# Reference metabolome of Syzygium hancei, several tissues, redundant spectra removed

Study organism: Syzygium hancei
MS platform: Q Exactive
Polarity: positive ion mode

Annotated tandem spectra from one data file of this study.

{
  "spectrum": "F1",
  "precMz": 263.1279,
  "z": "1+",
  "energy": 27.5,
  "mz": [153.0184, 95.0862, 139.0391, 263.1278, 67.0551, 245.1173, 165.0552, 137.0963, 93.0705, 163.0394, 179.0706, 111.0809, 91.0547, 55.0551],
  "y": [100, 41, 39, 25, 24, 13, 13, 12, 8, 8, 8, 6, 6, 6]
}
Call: The ion is C15H19O4+.
Peaks:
55.0551 = C4H7+
67.0551 = C5H7+
91.0547 = C7H7+
93.0705 = C7H9+
95.0862 = C7H11+
111.0809 = C7H11O+
137.0963 = C9H13O+
139.0391 = C7H7O3+
153.0184 = C7H5O4+
163.0394 = C9H7O3+
165.0552 = C9H9O3+ loss of C6H10O
179.0706 = C10H11O3+ loss of C5H8O
245.1173 = C15H17O3+ loss of H2O
263.1278 = precursor

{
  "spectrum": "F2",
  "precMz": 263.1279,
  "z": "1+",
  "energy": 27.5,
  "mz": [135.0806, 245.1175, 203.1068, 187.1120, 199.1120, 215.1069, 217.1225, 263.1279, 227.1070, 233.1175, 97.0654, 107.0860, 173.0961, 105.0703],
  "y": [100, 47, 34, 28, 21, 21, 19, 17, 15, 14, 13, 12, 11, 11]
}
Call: Level 3: related to the [M+H]+ ion of Rupestonic acid, C=C(C(=O)O)C1CCC(C)C2CC(=O)C(C)=C2C1, with +O -H2 (+13.9793 Da). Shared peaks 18, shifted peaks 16. So [M+H]+ of C15H18O4. The formula is firmer than the structure.
Peaks:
97.0654 = C6H9O+
105.0703 = C8H9+
107.0860 = C8H11+
135.0806 = C9H11O+
173.0961 = C12H13O+ loss of C3H6O3
187.1120 = C13H15O+ loss of C2H4O3
199.1120 = C14H15O+ loss of CH2O2 + H2O
203.1068 = C13H15O2+ loss of C2H4O2
217.1225 = C14H17O2+ loss of CH2O2
227.1070 = C15H15O2+ loss of 2 H2O
245.1175 = C15H17O3+ loss of H2O
263.1279 = precursor

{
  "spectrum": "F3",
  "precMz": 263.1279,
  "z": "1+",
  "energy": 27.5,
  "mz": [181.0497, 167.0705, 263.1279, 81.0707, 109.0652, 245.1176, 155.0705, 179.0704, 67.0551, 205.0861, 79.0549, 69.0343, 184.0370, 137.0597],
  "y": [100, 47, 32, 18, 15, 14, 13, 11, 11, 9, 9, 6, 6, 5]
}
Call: The ion is C15H19O4+. Likely class: Organooxygen compounds.
Peaks:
67.0551 = C5H7+
69.0343 = C4H5O+
79.0549 = C6H7+
81.0707 = C6H9+
109.0652 = C7H9O+
137.0597 = C8H9O2+
155.0705 = C8H11O3+
167.0705 = C9H11O3+ loss of C6H8O
179.0704 = C10H11O3+ loss of C5H8O
181.0497 = C9H9O4+ loss of C6H10
205.0861 = C12H13O3+ loss of C3H6O
245.1176 = C15H17O3+ loss of H2O
263.1279 = precursor

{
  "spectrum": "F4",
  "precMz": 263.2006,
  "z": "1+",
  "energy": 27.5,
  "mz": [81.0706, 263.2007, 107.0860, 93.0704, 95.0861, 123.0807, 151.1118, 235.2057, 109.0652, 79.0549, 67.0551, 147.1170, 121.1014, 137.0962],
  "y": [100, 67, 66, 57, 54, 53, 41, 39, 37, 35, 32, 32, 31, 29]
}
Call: The ion is C17H27O2+.
Peaks:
67.0551 = C5H7+
79.0549 = C6H7+
81.0706 = C6H9+
93.0704 = C7H9+
95.0861 = C7H11+
107.0860 = C8H11+
109.0652 = C7H9O+
121.1014 = C9H13+
123.0807 = C8H11O+
137.0962 = C9H13O+
147.1170 = C11H15+
151.1118 = C10H15O+
235.2057 = C16H27O+ loss of CO
263.2007 = precursor

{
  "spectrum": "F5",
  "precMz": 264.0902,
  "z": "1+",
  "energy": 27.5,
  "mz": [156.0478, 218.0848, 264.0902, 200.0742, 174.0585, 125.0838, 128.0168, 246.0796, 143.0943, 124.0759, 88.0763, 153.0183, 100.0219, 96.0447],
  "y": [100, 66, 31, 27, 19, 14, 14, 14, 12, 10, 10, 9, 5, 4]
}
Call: Ion C10H18NO5S+, likely [M+H]+ of C10H17NO5S; structure open.
Peaks:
88.0763 = C4H10NO+
96.0447 = C5H6NO+
100.0219 = C4H6NS+
124.0759 = C7H10NO+
128.0168 = C5H6NOS+
153.0183 = C7H5O4+
156.0478 = C7H10NOS+
174.0585 = C7H12NO2S+ loss of C3H6O3
200.0742 = C9H14NO2S+ loss of CH2O2 + H2O
218.0848 = C9H16NO3S+ loss of CH2O2
246.0796 = C10H16NO4S+ loss of H2O
264.0902 = precursor

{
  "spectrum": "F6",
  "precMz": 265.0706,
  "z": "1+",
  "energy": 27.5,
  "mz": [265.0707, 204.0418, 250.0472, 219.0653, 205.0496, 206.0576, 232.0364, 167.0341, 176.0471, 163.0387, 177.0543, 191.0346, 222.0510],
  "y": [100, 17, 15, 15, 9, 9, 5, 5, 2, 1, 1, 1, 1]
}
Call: Ion C13H13O6+, likely [M+H]+ of C13H12O6; structure open.
Peaks:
163.0387 = C9H7O3+
167.0341 = C8H7O4+ loss of C5H6O2
176.0471 = C10H8O3+•
177.0543 = C10H9O3+ loss of C3H4O3
191.0346 = C10H7O4+ loss of C3H6O2
204.0418 = C11H8O4+•
205.0496 = C11H9O4+ loss of C2H4O2
206.0576 = C11H10O4+•
219.0653 = C12H11O4+ loss of CH2O2
232.0364 = C12H8O5+•
250.0472 = C12H10O6+•
265.0707 = precursor

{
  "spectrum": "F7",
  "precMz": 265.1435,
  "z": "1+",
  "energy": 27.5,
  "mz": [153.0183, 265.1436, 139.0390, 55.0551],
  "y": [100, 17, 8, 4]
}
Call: The ion is C15H21O4+.
Peaks:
55.0551 = C4H7+
139.0390 = C7H7O3+
153.0183 = C7H5O4+
265.1436 = precursor

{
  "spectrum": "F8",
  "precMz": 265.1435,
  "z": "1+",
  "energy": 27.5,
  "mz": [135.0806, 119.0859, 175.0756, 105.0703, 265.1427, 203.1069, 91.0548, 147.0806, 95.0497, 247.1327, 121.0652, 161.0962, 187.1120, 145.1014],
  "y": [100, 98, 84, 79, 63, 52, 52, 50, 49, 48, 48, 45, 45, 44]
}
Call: The ion is C15H21O4+.
Peaks:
91.0548 = C7H7+
95.0497 = C6H7O+
105.0703 = C8H9+
119.0859 = C9H11+
121.0652 = C8H9O+
135.0806 = C9H11O+
145.1014 = C11H13+
147.0806 = C10H11O+
161.0962 = C11H13O+
175.0756 = C11H11O2+ loss of C4H10O2
187.1120 = C13H15O+ loss of C2H6O3
203.1069 = C13H15O2+ loss of C2H6O2
247.1327 = C15H19O3+ loss of H2O
265.1427 = precursor

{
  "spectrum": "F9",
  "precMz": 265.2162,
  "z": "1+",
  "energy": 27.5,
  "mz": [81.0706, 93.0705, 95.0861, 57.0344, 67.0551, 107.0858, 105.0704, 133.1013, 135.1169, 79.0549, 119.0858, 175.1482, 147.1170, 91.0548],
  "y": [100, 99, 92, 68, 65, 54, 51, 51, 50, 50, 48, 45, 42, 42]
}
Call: The ion is C17H29O2+. Likely class: Fatty Acyls.
Peaks:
57.0344 = C3H5O+
67.0551 = C5H7+
79.0549 = C6H7+
81.0706 = C6H9+
91.0548 = C7H7+
93.0705 = C7H9+
95.0861 = C7H11+
105.0704 = C8H9+
107.0858 = C8H11+
119.0858 = C9H11+
133.1013 = C10H13+
135.1169 = C10H15+
147.1170 = C11H15+
175.1482 = C13H19+ loss of C4H10O2

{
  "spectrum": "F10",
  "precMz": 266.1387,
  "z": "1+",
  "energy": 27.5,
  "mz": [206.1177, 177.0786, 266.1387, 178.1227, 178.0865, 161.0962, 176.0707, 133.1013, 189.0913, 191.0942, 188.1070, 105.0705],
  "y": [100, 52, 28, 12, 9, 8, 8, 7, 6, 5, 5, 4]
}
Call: The ion is C14H20NO4+.
Peaks:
105.0705 = C8H9+
133.1013 = C10H13+
161.0962 = C11H13O+
176.0707 = C10H10NO2+ loss of C4H10O2
177.0786 = C10H11NO2+•
178.0865 = C10H12NO2+ loss of C4H8O2
178.1227 = C11H16NO+ loss of C3H4O3
188.1070 = C12H14NO+ loss of C2H6O3
189.0913 = C12H13O2+ loss of C2H7NO2
206.1177 = C12H16NO2+ loss of C2H4O2
266.1387 = precursor

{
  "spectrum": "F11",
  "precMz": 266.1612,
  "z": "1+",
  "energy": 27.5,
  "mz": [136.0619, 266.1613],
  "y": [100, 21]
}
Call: Ion C12H20N5O2+, likely [M+H]+ of C12H19N5O2; structure open. Likely class: Imidazopyrimidines.
Peaks:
136.0619 = C5H6N5+
266.1613 = precursor

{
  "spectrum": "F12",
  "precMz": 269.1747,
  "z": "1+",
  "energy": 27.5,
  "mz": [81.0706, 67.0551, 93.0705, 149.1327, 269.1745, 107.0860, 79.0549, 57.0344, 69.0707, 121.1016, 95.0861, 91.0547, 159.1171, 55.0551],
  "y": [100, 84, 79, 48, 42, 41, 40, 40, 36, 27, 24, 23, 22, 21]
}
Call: The ion is C15H25O4+.
Peaks:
55.0551 = C4H7+
57.0344 = C3H5O+
67.0551 = C5H7+
69.0707 = C5H9+
79.0549 = C6H7+
81.0706 = C6H9+
91.0547 = C7H7+
93.0705 = C7H9+
95.0861 = C7H11+
107.0860 = C8H11+
121.1016 = C9H13+
149.1327 = C11H17+
159.1171 = C12H15+
269.1745 = precursor
